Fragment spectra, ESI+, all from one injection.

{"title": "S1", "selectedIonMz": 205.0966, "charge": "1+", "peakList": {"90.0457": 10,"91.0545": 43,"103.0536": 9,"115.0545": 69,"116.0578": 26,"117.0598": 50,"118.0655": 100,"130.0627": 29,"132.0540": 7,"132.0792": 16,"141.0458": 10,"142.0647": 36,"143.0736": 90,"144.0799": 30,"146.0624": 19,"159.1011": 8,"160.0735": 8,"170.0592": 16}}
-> Tryptophan, C11H12N2O2, [M+H]+, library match (level 2). SMILES NC(Cc1c[nH]c2ccccc12)C(=O)O. Compound class: Indoles and derivatives. RT 139 s.
Peaks: 91.0545 C7H7+; 103.0536 C8H7+; 115.0545 C9H7+; 118.0655 C8H8N+; 142.0647 C10H8N+; 170.0592 C11H8NO+

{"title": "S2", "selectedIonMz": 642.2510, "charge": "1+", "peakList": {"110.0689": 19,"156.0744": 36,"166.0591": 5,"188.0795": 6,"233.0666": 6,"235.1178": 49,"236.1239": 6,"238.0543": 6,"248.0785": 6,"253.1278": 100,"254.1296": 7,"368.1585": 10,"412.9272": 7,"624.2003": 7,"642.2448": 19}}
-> Likely formula C29H35N7O10 ([M+H]+, ion C29H36N7O10+). Class: Polypeptides. Estimated probability 0.96. RT 163 s.
Structure candidates for C29H35N7O10 [M+H]+, most likely first: 0.22 O=C(O)CC(NC(=O)C(Cc1ccc(O)cc1)NC(=O)C1CCC(=O)N1)C(=O)N1CCCC1C(=O)NC(Cc1cnc[nH]1)C(=O)O (in silico); 0.78 something else
Peaks: 233.0666 C10H9N4O3+; 238.0543 C7H12NO8+; 368.1585 C20H22N3O4+; 642.2448 C29H36N7O10+ (precursor)

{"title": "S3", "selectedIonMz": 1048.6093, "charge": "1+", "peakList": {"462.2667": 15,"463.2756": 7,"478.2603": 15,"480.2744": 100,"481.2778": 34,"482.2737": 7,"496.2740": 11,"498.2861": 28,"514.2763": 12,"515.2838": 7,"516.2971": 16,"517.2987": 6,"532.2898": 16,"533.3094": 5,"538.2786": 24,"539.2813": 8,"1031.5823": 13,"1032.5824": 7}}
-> The ion is C52H94N3O14S2+. Another ion of the same compound would help confirm this. Estimated probability 0.98. RT 254 s.
Peaks: 1031.5823 C52H91N2O14S2+; 1032.5824 C51H90N3O14S2+

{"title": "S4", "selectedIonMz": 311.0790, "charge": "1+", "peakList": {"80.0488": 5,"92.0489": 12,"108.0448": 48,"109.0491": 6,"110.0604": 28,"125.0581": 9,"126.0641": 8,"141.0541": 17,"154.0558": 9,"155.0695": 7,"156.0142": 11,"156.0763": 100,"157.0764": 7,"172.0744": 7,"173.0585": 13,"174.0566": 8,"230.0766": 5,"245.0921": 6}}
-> Level 3: C12H14N4O4S | [M+H]+ | Sulfadimethoxine or isomer | COc1cc(NS(=O)(=O)c2ccc(N)cc2)nc(OC)n1 Alternative with the same formula: Sulfadoxine (COc1ncnc(NS(=O)(=O)c2ccc(N)cc2)c1OC). Belongs to Benzene and substituted derivatives. RT 257 s.
Peaks: 92.0489 C6H6N+; 108.0448 C6H6NO+; 110.0604 C6H8NO+; 141.0541 C7H9O3+; 155.0695 C8H11O3+; 156.0763 C6H10N3O2+

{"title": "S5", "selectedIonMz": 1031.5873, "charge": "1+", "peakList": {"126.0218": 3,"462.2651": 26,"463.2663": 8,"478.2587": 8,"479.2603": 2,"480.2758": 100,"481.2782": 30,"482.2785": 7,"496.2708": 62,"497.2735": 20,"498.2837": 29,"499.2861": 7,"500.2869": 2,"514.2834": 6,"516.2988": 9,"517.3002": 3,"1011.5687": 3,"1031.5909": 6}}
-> The ion is C52H91N2O14S2+. Class: Steroids and steroid derivatives. Estimated probability 1.00. RT 263 s.

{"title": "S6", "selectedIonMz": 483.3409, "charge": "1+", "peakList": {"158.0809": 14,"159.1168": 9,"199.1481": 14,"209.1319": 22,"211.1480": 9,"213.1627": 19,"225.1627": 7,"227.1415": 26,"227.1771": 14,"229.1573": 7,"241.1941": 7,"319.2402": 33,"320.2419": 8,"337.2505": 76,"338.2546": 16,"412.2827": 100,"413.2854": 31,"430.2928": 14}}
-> glycocholic acid, C26H43NO6, [M+NH4]+, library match (level 2). SMILES CC(CCC(=O)NCC(=O)O)C1CCC2C3C(O)CC4CC(O)CCC4(C)C3CC(O)C12C. Compound class: Lipids and lipid-like molecules > Steroids and steroid derivatives. RT 298 s.
Peaks: 158.0809 C7H12NO3+; 159.1168 C12H15+; 199.1481 C15H19+; 209.1319 C16H17+; 211.1480 C16H19+; 213.1627 C16H21+; 225.1627 C17H21+; 227.1415 C16H19O+; 229.1573 C16H21O+; 241.1941 C18H25+; 319.2402 C24H31+; 337.2505 C24H33O+; 412.2827 C26H38NO3+; 430.2928 C26H40NO4+

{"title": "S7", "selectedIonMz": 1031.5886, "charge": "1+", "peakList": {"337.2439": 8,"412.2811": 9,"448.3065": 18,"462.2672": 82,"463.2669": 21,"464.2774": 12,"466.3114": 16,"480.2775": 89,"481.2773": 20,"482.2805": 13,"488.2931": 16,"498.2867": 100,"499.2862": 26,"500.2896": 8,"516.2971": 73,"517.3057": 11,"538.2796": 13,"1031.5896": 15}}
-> The ion is C52H91N2O14S2+. Class: Steroids and steroid derivatives. Estimated probability 1.00. RT 300 s.
Peaks: 464.2774 C29H38NO4+; 488.2931 C35H38NO+; 1031.5896 C52H91N2O14S2+ (precursor)

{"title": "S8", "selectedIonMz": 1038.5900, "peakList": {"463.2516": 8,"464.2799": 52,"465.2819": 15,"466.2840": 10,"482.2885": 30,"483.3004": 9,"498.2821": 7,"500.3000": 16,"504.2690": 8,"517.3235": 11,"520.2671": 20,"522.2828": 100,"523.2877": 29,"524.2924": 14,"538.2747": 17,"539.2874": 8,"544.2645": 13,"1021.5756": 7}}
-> No annotation. RT 312 s.

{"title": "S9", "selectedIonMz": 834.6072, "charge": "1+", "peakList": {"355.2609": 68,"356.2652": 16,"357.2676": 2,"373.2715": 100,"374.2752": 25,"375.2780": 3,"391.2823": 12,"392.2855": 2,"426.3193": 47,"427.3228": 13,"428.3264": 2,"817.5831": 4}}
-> The ion is C48H84NO10+. Class: Steroids and steroid derivatives. Estimated probability 0.97. RT 322 s.
Peaks: 355.2609 C24H35O2+; 373.2715 C24H37O3+; 391.2823 C24H39O4+; 426.3193 C24H44NO5+; 817.5831 C48H81O10+

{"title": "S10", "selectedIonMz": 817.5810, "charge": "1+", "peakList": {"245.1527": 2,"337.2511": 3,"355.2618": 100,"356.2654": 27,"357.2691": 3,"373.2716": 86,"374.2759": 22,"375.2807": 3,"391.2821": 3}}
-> The ion is C48H81O10+. Class: Steroids and steroid derivatives. Estimated probability 1.00. RT 324 s.
Peaks: 355.2618 C24H35O2+; 373.2716 C24H37O3+

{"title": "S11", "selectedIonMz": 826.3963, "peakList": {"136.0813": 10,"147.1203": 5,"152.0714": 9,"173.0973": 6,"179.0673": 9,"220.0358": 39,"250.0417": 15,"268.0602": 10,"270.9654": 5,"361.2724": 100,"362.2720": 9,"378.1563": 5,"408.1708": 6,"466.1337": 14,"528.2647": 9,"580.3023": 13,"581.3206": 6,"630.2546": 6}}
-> Unknown. RT 358 s.

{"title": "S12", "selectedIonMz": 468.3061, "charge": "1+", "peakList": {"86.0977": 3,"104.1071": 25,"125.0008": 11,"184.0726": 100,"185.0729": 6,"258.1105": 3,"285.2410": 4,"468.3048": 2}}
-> [M+H]+ of LPC 14:0, C22H46NO7P (rule-based lipid annotation). RT 362 s.
Peaks: 104.1071 C5H14NO+; 468.3048 C22H47NO7P+ (precursor)

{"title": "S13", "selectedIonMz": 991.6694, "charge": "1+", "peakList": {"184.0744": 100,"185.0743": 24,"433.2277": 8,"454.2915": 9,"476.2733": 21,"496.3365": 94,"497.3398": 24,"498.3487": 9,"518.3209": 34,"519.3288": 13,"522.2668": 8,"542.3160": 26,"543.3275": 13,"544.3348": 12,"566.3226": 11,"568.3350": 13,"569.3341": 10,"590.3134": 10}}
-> The ion is C48H101N2O14P2+. Class: Glycerophospholipids. Estimated probability 0.98. RT 391 s.
Peaks: 566.3226 C23H54NO10P2+; 568.3350 C23H56NO10P2+

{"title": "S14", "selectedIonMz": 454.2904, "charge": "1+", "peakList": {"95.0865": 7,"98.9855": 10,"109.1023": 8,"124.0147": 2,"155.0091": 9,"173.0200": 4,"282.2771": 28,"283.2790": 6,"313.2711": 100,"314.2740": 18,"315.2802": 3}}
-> LPE 16:0, C21H44NO7P, [M+H]+; lysophosphatidylethanolamine by its class-specific fragments. RT 392 s.
Peaks: 155.0091 C3H8O5P+; 173.0200 C3H10O6P+; 282.2771 C18H36NO+

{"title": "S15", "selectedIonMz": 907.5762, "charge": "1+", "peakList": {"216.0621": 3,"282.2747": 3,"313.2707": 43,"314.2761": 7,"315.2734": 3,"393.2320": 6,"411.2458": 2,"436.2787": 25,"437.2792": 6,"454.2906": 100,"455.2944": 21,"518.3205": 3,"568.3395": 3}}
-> The ion is C42H89N2O14P2+. Class: Glycerophospholipids. Estimated probability 1.00. RT 392 s.
Peaks: 436.2787 C21H43NO6P+; 454.2906 C21H45NO7P+

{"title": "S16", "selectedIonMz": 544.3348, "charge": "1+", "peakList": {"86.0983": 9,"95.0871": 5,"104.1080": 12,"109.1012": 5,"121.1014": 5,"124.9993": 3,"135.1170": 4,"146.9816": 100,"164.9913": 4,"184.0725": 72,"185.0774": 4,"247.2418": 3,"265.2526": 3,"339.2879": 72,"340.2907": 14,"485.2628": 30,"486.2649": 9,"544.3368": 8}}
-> The ion is C26H52NNaO7P+. Class: Glycerophospholipids. Estimated probability 0.95. RT 401 s.
Peaks: 109.1012 C8H13+; 121.1014 C9H13+; 135.1170 C10H15+; 146.9816 C2H5NaO4P+; 164.9913 C2H7NaO5P+; 339.2879 C21H39O3+; 485.2628 C23H43NaO7P+; 544.3368 C26H52NNaO7P+ (precursor)

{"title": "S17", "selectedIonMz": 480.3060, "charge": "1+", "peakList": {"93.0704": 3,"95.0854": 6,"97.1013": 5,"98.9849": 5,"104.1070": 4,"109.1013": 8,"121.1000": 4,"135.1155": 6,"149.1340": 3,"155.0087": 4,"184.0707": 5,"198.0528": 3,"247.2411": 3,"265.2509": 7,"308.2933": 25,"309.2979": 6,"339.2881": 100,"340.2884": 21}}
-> Fragments are those of a lysophosphatidylethanolamine. Mass fits LPE 18:1, C23H46NO7P, as [M+H]+. RT 402 s.
Peaks: 95.0854 C7H11+; 97.1013 C7H13+; 98.9849 H4O4P+; 109.1013 C8H13+; 121.1000 C9H13+; 135.1155 C10H15+; 265.2509 C18H33O+; 308.2933 C20H38NO+; 339.2881 C21H39O3+

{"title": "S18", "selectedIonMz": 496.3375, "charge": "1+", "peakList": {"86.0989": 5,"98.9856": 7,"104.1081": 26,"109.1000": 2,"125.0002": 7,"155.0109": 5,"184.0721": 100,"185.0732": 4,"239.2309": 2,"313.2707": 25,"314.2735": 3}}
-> LPC 16:0, C24H50NO7P, [M+H]+; lysophosphatidylcholine by its class-specific fragments. RT 408 s.
Peaks: 125.0002 C2H6O4P+; 155.0109 C3H8O5P+

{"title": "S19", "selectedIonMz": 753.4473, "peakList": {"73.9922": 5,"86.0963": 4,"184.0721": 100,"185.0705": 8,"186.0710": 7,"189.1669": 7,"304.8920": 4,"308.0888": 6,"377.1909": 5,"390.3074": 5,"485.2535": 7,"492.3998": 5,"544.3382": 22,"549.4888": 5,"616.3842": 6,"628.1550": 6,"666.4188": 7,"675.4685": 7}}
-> Unknown. RT 408 s.

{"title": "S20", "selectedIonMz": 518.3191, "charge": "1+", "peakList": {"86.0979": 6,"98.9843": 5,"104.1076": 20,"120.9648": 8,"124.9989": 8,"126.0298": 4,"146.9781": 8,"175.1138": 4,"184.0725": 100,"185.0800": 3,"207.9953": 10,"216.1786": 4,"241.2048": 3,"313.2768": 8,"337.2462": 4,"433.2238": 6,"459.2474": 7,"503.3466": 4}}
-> The ion is C24H50NNaO7P+. Class: Glycerophospholipids. Estimated probability 1.00. RT 414 s.
Peaks: 104.1076 C5H14NO+; 459.2474 C21H41NaO7P+

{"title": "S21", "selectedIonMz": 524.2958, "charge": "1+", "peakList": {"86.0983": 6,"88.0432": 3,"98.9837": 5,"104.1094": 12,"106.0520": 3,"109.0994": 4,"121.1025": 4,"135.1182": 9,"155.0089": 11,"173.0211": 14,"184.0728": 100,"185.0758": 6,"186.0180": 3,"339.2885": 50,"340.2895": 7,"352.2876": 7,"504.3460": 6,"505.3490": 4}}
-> [M+H]+ of LPS 18:1, C24H46NO9P. Estimated probability 0.96. RT 418 s.
Peaks: 98.9837 H4O4P+; 173.0211 C3H10O6P+; 339.2885 C21H39O3+

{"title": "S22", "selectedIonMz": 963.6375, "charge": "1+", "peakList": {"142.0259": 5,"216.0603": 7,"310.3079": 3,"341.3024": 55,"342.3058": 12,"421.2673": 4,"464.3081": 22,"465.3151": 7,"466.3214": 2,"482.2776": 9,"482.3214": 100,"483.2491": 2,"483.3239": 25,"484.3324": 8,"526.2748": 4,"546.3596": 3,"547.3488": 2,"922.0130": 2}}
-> The ion is C46H97N2O14P2+. Class: Glycerophospholipids. Estimated probability 0.95. RT 429 s.
Peaks: 142.0259 C2H9NO4P+; 341.3024 C21H41O3+; 482.2776 C22H46NO6P2+; 482.3214 C23H49NO7P+

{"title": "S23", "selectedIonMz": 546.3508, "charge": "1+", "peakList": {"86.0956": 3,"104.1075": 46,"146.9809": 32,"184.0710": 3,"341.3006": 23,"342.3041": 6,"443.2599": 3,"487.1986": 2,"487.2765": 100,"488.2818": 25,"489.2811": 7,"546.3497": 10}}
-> [M+Na]+ of LPC 18:0, C26H54NO7P; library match, given at the level the spectrum supports. Compound class: lysophosphatidylcholine. RT 432 s.
Peaks: 86.0956 C5H12N+; 104.1075 C5H14NO+; 146.9809 C2H5NaO4P+; 487.2765 C23H45NaO7P+; 546.3497 C26H54NNaO7P+ (precursor)

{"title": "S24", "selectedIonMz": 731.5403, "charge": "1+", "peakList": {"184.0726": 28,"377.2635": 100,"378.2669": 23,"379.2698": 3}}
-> The ion is C42H76NaO8+. Estimated probability 0.94. RT 469 s.
Peaks: 377.2635 C21H38NaO4+

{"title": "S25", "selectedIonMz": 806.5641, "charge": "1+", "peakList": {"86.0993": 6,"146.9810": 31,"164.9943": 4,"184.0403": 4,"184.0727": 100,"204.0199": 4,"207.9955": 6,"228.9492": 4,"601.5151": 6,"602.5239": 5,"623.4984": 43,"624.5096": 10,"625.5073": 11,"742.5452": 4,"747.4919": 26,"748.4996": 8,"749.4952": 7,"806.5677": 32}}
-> Likely formula C46H80NO8P ([M+H]+, ion C46H81NO8P+). Class: Glycerophospholipids. Estimated probability 0.92. RT 483 s.
Peaks: 164.9943 C4H6O5P+; 601.5151 C39H69O4+; 602.5239 C35H73NO4P+; 747.4919 C43H72O8P+; 806.5677 C46H81NO8P+ (precursor)

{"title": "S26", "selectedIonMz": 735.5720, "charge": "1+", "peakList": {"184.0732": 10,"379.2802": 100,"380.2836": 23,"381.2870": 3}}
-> The ion is C42H80NaO8+. Class: Glycerolipids. Estimated probability 0.95. RT 498 s.
Peaks: 379.2802 C21H40NaO4+

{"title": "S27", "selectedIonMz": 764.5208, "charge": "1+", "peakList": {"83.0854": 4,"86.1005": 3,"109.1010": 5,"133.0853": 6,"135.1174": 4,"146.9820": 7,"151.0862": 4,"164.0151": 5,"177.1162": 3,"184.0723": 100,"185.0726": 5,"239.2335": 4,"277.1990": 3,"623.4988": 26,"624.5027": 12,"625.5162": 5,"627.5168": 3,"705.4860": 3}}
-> The ion is C43H75NO8P+. Class: Glycerophospholipids. Estimated probability 0.95. RT 570 s.
Peaks: 83.0854 C6H11+; 109.1010 C8H13+; 625.5162 C41H69O4+

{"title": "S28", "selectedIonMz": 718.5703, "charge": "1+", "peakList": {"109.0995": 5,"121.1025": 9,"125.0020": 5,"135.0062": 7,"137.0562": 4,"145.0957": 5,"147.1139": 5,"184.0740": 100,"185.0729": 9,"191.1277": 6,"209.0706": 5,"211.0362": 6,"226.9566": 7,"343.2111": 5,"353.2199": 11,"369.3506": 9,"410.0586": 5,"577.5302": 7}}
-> Level 3: PC O-32:1 | C40H80NO7P | [M+H]+. RT 611 s.
Peaks: 191.1277 C9H19O4+; 211.0362 C6H12O6P+; 369.3506 C27H45+; 577.5302 C34H74O4P+

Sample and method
Organism or sample type: Mus musculus
Acquired on: maXis 4G
Study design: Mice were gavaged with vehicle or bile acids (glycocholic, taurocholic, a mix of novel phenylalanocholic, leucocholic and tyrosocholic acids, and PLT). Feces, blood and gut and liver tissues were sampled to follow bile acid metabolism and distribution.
Sample metadata: treatment: glycocholic acid gavage; extract: methanol-water (7:3); material: gallbladder
Study: Bile acids gavage experiment
Repository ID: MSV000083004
